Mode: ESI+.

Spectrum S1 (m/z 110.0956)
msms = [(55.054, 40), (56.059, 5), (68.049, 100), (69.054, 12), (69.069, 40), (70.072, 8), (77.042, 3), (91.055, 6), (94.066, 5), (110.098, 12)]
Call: Composition C7H12N+; not identified further. Observed at 1.6 min.
Peaks:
- 55.054 C4H7+ loss of C3H5N
- 68.049 C4H6N+ loss of C3H6
- 69.069 C5H9+ loss of C2H3N
- 110.098 precursor

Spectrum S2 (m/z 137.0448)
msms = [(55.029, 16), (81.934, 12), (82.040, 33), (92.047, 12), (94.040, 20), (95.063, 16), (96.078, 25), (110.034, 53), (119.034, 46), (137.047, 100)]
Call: C5H5N4O+; most likely C5H4N4O as [M+H]+. No structure assigned. Observed at 0.4 min.
Chance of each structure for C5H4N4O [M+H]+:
- Allopurinol, Oc1ncnc2n[nH]cc12 22%
- Hypoxanthine, Oc1ncnc2nc[nH]c12 9%
- 3-hydroxyimidazo[4,5-b]pyrazine, On1cnc2nccnc21 6%
- other 63%
Peaks:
- 55.029 C2H3N2+ loss of C3H2N2O
- 82.040 C3H4N3+ loss of C2HNO
- 94.040 C4H4N3+ loss of HNCO
- 110.034 C4H4N3O+ loss of HCN
- 119.034 C5H3N4+ loss of H2O
- 137.047 precursor

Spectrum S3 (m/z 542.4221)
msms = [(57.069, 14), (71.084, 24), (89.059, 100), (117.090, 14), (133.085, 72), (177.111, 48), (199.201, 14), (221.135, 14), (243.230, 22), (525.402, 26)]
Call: Level 3: related to the [M+NH4]+ ion of Polidocanol, CCCCCCCCCCCCOCCOCCOCCOCCOCCOCCOCCOCCOCCO, with -C3H6O (-58.0419 Da). Ion C27H60NO9+, neutral C27H56O9. The scaffold is a hypothesis. Observed at 2.5 min.
Peaks:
- 57.069 C4H9+
- 71.084 C5H11+
- 89.059 C4H9O2+
- 117.090 C6H13O2+
- 133.085 C6H13O3+
- 177.111 C8H17O4+
- 243.230 C15H31O2+

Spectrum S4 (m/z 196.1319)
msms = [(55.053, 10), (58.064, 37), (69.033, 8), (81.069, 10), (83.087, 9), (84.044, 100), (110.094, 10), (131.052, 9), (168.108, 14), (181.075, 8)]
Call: Composition C11H18NO2+; not identified further. Observed at 1.4 min.
Peaks:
- 55.053 C4H7+ loss of C7H11NO2
- 58.064 C3H8N+ loss of C8H10O2
- 69.033 C4H5O+ loss of C7H13NO
- 81.069 C6H9+ loss of C5H9NO2
- 83.087 C6H11+ loss of C5H7NO2
- 84.044 C4H6NO+ loss of C7H12O

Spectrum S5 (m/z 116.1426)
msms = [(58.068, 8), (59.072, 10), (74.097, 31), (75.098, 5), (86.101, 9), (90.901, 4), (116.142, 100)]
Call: Composition C7H18N+; not identified further. Class: Organonitrogen compounds. Observed at 0.4 min.
Chance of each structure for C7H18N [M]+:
- ethyl-dimethyl-propan-2-ylazanium, CC[N+](C)(C)C(C)C 12%
- ethyl-dimethyl-propylazanium, CCC[N+](C)(C)CC 11%
- other 77%
Peaks:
- 74.097 C4H12N+ loss of C3H6
- 116.142 precursor

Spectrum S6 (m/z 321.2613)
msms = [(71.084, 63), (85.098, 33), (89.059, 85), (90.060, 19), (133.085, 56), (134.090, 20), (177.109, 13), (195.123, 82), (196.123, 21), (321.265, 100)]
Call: C17H37O5+; most likely C17H36O5 as [M+H]+. No structure assigned. Observed at 2.3 min.
Chance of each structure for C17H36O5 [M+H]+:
- 2-[2-[2-(2-nonoxyethoxy)ethoxy]ethoxy]ethanol, CCCCCCCCCOCCOCCOCCOCCO 49%
- 2-[2-[2-[2-(7-methyloctoxy)ethoxy]ethoxy]ethoxy]ethanol, CC(C)CCCCCCOCCOCCOCCOCCO 4%
- 2-[2-[2-[2-(2-methyloctoxy)ethoxy]ethoxy]ethoxy]ethanol, CCCCCCC(C)COCCOCCOCCOCCO 4%
- 2-[2-[2-[2-(3-methyloctoxy)ethoxy]ethoxy]ethoxy]ethanol, CCCCCC(C)CCOCCOCCOCCOCCO 4%
- 2-[2-[2-[2-(6-methyloctoxy)ethoxy]ethoxy]ethoxy]ethanol, CCC(C)CCCCCOCCOCCOCCOCCO 3%
- other 36%
Peaks:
- 71.084 C5H11+
- 195.123 C8H19O5+ loss of C9H18
- 321.265 precursor

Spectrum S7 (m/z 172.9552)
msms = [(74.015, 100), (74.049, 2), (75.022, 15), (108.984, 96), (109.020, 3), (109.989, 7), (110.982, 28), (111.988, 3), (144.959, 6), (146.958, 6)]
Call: Best ion formula, uncertain: C7H3Cl2O+. Observed at 2.2 min.
Peaks:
- 144.959 C6H3Cl2+ loss of CO

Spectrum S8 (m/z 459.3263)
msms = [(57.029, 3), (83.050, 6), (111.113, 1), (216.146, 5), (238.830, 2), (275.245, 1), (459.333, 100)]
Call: C23H48NaO7+; most likely C23H48O7 as [M+Na]+. No structure assigned. This ion alone may not settle the call. Observed at 2.5 min.
Peaks:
- 83.050 C5H7O+
- 459.333 precursor

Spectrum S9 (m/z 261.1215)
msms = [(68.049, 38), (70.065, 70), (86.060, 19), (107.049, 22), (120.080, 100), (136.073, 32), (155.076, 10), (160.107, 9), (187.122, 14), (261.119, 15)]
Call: C14H17N2O3+; most likely C14H16N2O3 as [M+H]+. No structure assigned. Observed at 1.0 min.
Chance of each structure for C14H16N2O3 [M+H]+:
- cyclo(Phe-4-Hyp), O=C1C(Cc2ccccc2)N=C(O)C2CC(O)CN12 30%
- cyclo(tyrosyl-prolyl), O=C1NC(Cc2ccc(O)cc2)C(=O)N2CCCC12 27%
- cyclo(-L-Phe-D-6-Hyp), O=C1C(Cc2ccccc2)N=C(O)C2(O)CCCN12 9%
- O=C1NC(Cc2ccccc2)C(=O)N2CCC(O)C12 3%
- other 31%
Peaks:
- 68.049 C4H6N+ loss of C10H11NO3
- 70.065 C4H8N+ loss of C10H9NO3
- 86.060 C4H8NO+ loss of C10H9NO2
- 107.049 C7H7O+ loss of C7H10N2O2
- 120.080 C8H10N+ loss of C6H7NO3
- 187.122 C12H15N2+ loss of C2H2O3

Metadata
Organism: Antarctic bacteria
Instrument: Agilent QTOF
Study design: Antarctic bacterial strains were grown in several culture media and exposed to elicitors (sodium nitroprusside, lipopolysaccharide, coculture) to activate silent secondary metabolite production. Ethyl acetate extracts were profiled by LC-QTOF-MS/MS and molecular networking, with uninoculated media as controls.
Treatment: sodium nitroprusside (SNP)
Project: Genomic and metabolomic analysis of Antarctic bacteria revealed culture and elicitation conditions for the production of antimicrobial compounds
